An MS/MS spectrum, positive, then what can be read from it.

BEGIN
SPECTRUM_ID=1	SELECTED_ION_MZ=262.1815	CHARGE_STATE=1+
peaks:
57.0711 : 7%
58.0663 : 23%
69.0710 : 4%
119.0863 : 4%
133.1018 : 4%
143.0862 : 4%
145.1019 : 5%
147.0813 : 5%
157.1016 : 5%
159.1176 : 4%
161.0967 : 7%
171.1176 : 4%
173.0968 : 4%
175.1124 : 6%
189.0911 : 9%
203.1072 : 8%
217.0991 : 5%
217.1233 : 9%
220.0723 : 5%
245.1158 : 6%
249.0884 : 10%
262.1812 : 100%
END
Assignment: The ion is C16H24NO2+. Estimated probability 0.99. Retention 5.6 min.
Peak formulas, by exact mass: 57.0711 C4H9+; 69.0710 C5H9+; 119.0863 C9H11+; 143.0862 C11H11+; 145.1019 C11H13+; 147.0813 C10H11O+; 157.1016 C12H13+; 159.1176 C12H15+; 161.0967 C11H13O+; 171.1176 C13H15+; 173.0968 C12H13O+; 175.1124 C12H15O+; 189.0911 C12H13O2+; 203.1072 C13H15O2+; 217.1233 C14H17O2+; 262.1812 C16H24NO2+ precursor

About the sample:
Listed for the study as a whole: Synechococcus, environmental samples
MS platform: Q Exactive
Sample: method: Pos mode, MS2
Study: Dissolved organic matter and algal extract Interlab Study 2021
MassIVE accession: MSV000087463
